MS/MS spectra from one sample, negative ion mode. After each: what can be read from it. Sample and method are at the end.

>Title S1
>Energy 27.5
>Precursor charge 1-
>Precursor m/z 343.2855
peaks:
59.0139 <100.00> C2H3O2-
60.0172 <1.40>
85.0296 <16.80> C4H5O2-
239.2382 <4.70> C16H31O-
325.2738 <1.20>
343.2854 <45.00> C20H39O4- (precursor)
END
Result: Likely formula C20H40O4 ([M-H]-, ion C20H39O4-). Likely class: Fatty Acyls.
Ranked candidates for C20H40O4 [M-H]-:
  CCCCCCCCCCCCCCCC(O)CC(O)CC(=O)O (in silico), p=15%
  not listed, p=85%

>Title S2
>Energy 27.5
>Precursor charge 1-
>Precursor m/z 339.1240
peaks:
91.0191 <23.21>
108.0219 <9.40> C6H4O2-•
109.0296 <5.90> C6H5O2-
109.0662 <4.90> C7H9O-
119.0504 <7.50> C8H7O-
121.0297 <9.80> C7H5O2-
122.0378 <9.90> C7H6O2-•
123.0455 <4.50> C7H7O2-
132.0585 <6.20>
133.0301 <4.60> C8H5O2-
133.0664 <4.40> C9H9O-
135.0090 <37.60>
149.0246 <8.40> C8H5O3-
153.0197 <12.90> C7H5O4-
161.0247 <16.50> C9H5O3-
169.0664 <7.40> C12H9O-
173.0974 <19.80> C12H13O-
177.0923 <44.19> C11H13O2-
185.0974 <39.31> C13H13O-
186.0326 <5.50>
201.0558 <4.40> C12H9O3-
203.0718 <7.50> C12H11O3-
203.1080 <23.60> C13H15O2-
231.0658 <4.90> C13H11O4-
295.1343 <19.60> C19H19O3-
311.1293 <71.09> C19H19O4-
312.1326 <8.50>
339.1240 <100.00> C20H19O5- (precursor)
END
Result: Likely formula C20H20O5 ([M-H]-, ion C20H19O5-).
Ranked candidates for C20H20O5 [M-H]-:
  Lespecyrtin A1, CC(C)=CCc1c(O)ccc2c1OC(c1ccc(O)cc1)C(O)C2=O, p=16%
  not listed, p=84%

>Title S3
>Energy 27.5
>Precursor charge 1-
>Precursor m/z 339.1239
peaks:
63.0239 <3.20>
65.0033 <11.70> C4HO-
68.9982 <1.40>
93.0347 <8.00> C6H5O-
107.0510 <1.00>
108.0219 <1.40>
109.0660 <5.70> C7H9O-
119.0504 <82.91> C8H7O-
120.0536 <3.90>
129.0717 <1.10>
131.0871 <3.00>
133.0661 <24.50> C9H9O-
134.0693 <1.10>
136.0164 <1.40>
137.0247 <1.20>
145.0296 <2.30>
151.0763 <9.10> C9H11O2-
175.0766 <7.90> C11H11O2-
176.0117 <7.90>
177.0189 <2.50>
187.0401 <1.40>
190.0261 <1.10>
191.0716 <2.20>
219.0664 <49.39> C12H11O4-
220.0702 <4.20>
233.0823 <3.60> C13H13O4-
245.0832 <3.00>
339.1239 <100.00> C20H19O5- (precursor)
END
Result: The ion is C20H19O5-. Likely class: Flavonoids.

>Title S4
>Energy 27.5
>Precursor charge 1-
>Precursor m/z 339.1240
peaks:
145.0299 <4.50> C9H5O2-
163.0408 <2.70>
207.0820 <3.50>
217.0660 <2.80>
234.0686 <2.60>
235.0763 <7.40> C16H11O2-
239.0723 <2.60>
245.0611 <2.50>
253.0877 <6.60> C16H13O3-
263.0716 <17.80> C17H11O3-
264.0762 <2.60>
268.1106 <3.00>
280.0730 <3.00>
281.0823 <30.49> C17H13O4-
282.0856 <2.90>
291.0666 <7.60> C18H11O4-
292.0742 <4.00>
293.0818 <7.90> C18H13O4-
294.0888 <4.70>
296.1039 <3.50>
307.0977 <4.20> C19H15O4-
308.1049 <7.10>
309.0772 <100.00> C18H13O5-
310.0810 <10.50>
323.0927 <24.90> C19H15O5-
324.1004 <64.99> C19H16O5-•
325.1046 <7.50>
339.1238 <57.71> C20H19O5- (precursor)
END
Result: Likely formula C20H20O5 ([M-H]-, ion C20H19O5-).

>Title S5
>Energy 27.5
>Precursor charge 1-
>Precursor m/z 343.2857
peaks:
59.0139 <100.00> C2H3O2-
225.2224 <8.90> C15H29O-
226.2266 <1.00>
253.2534 <2.90>
265.2534 <1.80>
283.2648 <17.10> C18H35O2-
284.2690 <2.30>
325.2742 <3.50>
343.2856 <37.50> C20H39O4- (precursor)
END
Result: The ion is C20H39O4-.

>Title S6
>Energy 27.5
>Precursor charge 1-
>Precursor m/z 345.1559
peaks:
55.0188 <5.80> C3H3O-
57.0345 <5.20> C3H5O-
58.0060 <3.50>
59.0139 <82.62> C2H3O2-
71.0139 <79.69> C3H3O2-
72.9933 <7.00> C2HO3-
73.0296 <19.10> C3H5O2-
83.0139 <13.79> C4H3O2-
85.0296 <32.30> C4H5O2-
89.0246 <42.90> C3H5O3-
95.0141 <8.50> C5H3O2-
99.0091 <7.80> C4H3O3-
101.0246 <62.40> C4H5O3-
113.0246 <31.40> C5H5O3-
119.0351 <17.50> C4H7O4-
121.0662 <5.20> C8H9O-
121.1026 <7.20> C9H13-
132.0457 <12.70>
133.0534 <6.70>
139.0767 <27.00> C8H11O2-
161.0453 <10.30> C6H9O5-
165.0429 <9.20>
183.0667 <10.10> C9H11O4-
183.1028 <9.60> C10H15O3-
223.0976 <11.80> C12H15O4-
257.1300 <7.20>
301.1193 <6.60>
345.1557 <100.00> C16H25O8- (precursor)
END
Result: Likely formula C16H26O8 ([M-H]-, ion C16H25O8-).

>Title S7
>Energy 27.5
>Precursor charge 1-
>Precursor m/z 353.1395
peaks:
91.0192 <2.00>
119.0505 <41.60> C8H7O-
120.0541 <2.40>
134.0376 <7.70> C8H6O2-•
135.0093 <3.50>
135.0453 <6.00> C8H7O2-
145.0304 <3.50> C9H5O2-
145.0664 <2.20> C10H9O-
149.0610 <3.70> C9H9O2-
157.0659 <1.90> C11H9O-
161.0243 <1.80> C9H5O3-
183.0121 <5.70>
188.0480 <2.30>
189.0562 <2.80> C11H9O3-
201.0561 <3.60> C12H9O3-
202.0636 <2.30>
203.0715 <2.30> C12H11O3-
215.1077 <2.00> C14H15O2-
217.1227 <3.90>
234.0540 <2.00>
267.0662 <2.40> C16H11O4-
279.0664 <9.30> C17H11O4-
295.0622 <2.30> C17H11O5-
321.1138 <2.60> C20H17O4-
323.1292 <21.11> C20H19O4-
324.1328 <2.20>
335.1284 <4.00>
353.1402 <100.00> C21H21O5- (precursor)
END
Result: Likely formula C21H22O5 ([M-H]-, ion C21H21O5-).

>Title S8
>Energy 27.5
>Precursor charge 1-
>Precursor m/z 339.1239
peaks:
91.0191 <3.00>
119.0504 <100.00> C8H7O-
120.0537 <4.70>
135.0089 <3.70>
339.1239 <39.21> C20H19O5- (precursor)
END
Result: Likely formula C20H20O5 ([M-H]-, ion C20H19O5-).

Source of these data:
Organism listed for the study: Rhynchosia volubilis
Instrument: Q Exactive
Title: Reference metabolome of Rhynchosia volubilis, several tissues, redundant spectra removed
